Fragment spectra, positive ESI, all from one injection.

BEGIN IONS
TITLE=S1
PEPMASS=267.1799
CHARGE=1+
53.926 1
55.054 1
57.034 2
59.049 59 C3H7O+
69.070 2
73.028 15 C3H5O2+
81.070 3
85.065 2
87.044 5 C4H7O2+
89.060 100 C4H9O2+
95.085 3
101.059 3
103.075 23 C5H11O2+
107.070 6 C4H11O3+
109.101 2
120.080 1
133.086 23 C6H13O3+
147.102 8 C7H15O3+
151.096 2
163.086 1
207.113 2
221.095 1
235.106 1
239.150 1
END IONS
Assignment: C12H27O6+; most likely C12H26O6 as [M+H]+. No structure assigned. RT = 1.5 min.
Candidates for C12H26O6 [M+H]+, with the chance of each: 8% CC(O)COCCOCCOCCOCC(C)O; 5% CC(CO)OCCOCCOCCOC(C)CO; 5% OCCCOCCOCCOCCOCCCO; 4% CC(CO)OCC(C)OCCOCCOCCO (in silico); 3% CC(O)COC(C)COCCOCCOCCO (in silico); 75% something else

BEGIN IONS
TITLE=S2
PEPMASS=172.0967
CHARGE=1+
56.965 2
67.054 2
70.065 29 C4H8N+
72.044 1
85.065 1
86.096 1
89.940 1
90.903 8
97.008 1
98.060 100 C5H8NO+ loss of C3H6O2
99.003 1
107.950 2
109.101 1
112.047 1
112.076 4 C6H10NO+ loss of C2H4O2
113.060 1
122.019 4
125.961 2
126.055 8 C6H8NO2+ loss of C2H6O
127.058 1
127.075 1
130.966 3
131.930 4
139.018 1
144.102 2
148.977 8
149.013 2
149.940 15
150.014 6
167.951 1
172.097 9 C8H14NO3+ (precursor)
END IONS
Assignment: C8H14NO3+; most likely C8H13NO3 as [M+H]+. No structure assigned. RT = 1.4 min

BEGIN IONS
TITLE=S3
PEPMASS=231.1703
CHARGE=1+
56.050 5 C3H6N+
56.965 2
59.049 5 C3H7O+
68.049 6 C4H6N+
69.070 2
72.081 3
82.065 3
84.044 7 C4H6NO+
86.060 14 C4H8NO+
86.096 100 C5H12N+
91.054 24 C7H7+
97.065 2
101.060 61 C5H9O2+
103.054 4 C8H7+
118.065 3
118.086 97 C5H12NO2+
120.081 4 C8H10N+
132.081 2
132.102 2
139.039 2
140.058 2
144.081 3
158.097 2
167.042 5
168.081 34
176.047 4
176.106 3
177.054 2
182.117 5 C10H16NO2+ loss of CH7NO
185.107 44
186.091 2
199.143 3
203.118 28
212.966 7
213.101 3
231.170 19 C11H23N2O3+ (precursor)
END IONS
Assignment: C11H23N2O3+; most likely C11H22N2O3 as [M+H]+. No structure assigned. RT = 1.2 min

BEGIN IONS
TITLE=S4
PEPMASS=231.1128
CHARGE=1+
56.050 7 C3H6N+
56.965 1
68.050 6 C4H6N+
82.065 8 C5H8N+
84.044 3
85.076 2
86.060 2
86.096 4
91.054 41 C7H7+
101.060 1
103.054 9 C8H7+
105.070 1
107.085 1
111.044 2
112.039 2
118.065 5 C8H8N+
118.086 1
120.081 2
125.071 1
130.050 2
135.081 1
139.075 1
140.058 3
144.081 6 C10H10N+ loss of C3H5NO2
146.060 2
158.097 4 C11H12N+ loss of C2H3NO2
167.073 3
168.081 80 C12H10N+ loss of CH5NO2
174.985 1
176.107 8 C11H14NO+ loss of C2HNO
185.107 100 C12H13N2+ loss of CH2O2
186.091 2
203.118 44 C12H15N2O+ loss of CO
213.000 1
213.103 7 C13H13N2O+ loss of H2O
231.113 83 C13H15N2O2+ (precursor)
END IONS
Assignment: Composition C13H15N2O2+; not identified further. RT = 1.4 min

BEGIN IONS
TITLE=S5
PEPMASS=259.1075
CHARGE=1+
56.050 7 C3H6N+
57.070 2
68.049 9 C4H6N+
82.065 6 C5H8N+
84.044 6 C4H6NO+
86.060 8 C4H8NO+
86.096 2
91.054 24 C7H7+
97.040 2
103.054 6 C8H7+
112.039 3
113.071 2
118.065 3
120.081 9 C8H10N+
129.066 2
130.050 2
132.081 3
140.058 2
141.066 2
142.086 1
144.081 5 C10H10N+
146.060 9 C9H8NO+
149.107 3
158.096 2
167.073 3
168.081 59 C12H10N+ loss of C2H5NO3
176.107 6 C11H14NO+ loss of C3HNO2
185.107 85 C12H13N2+ loss of C2H2O3
186.091 2
195.112 2
203.118 38 C12H15N2O+ loss of C2O2
213.102 8 C13H13N2O+ loss of CH2O2
231.090 11 C13H13NO3+•
231.112 100 C13H15N2O2+ loss of CO
241.098 3
259.110 24 C14H15N2O3+ (precursor)
END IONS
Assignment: C14H15N2O3+; most likely C14H14N2O3 as [M+H]+. No structure assigned. RT = 1.3 min.
Candidates for C14H14N2O3 [M+H]+, with the chance of each: 19% O=C1NC(=Cc2ccccc2)C(=O)N2CC(O)CC12 (in silico); 4% O=C1C(=Cc2ccccc2)NC(=O)C2(O)CCCN12; 77% something else

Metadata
Source given for the study: community of organisms
Mass spectrometer: Q Exactive Plus
Preparation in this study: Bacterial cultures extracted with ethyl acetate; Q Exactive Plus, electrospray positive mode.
Extract: ethyl acetate
Method: Q Exactive Plus, positive ESI
Material: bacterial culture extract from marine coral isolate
Dataset: 18 Bacterial Strains 03092020
Accession: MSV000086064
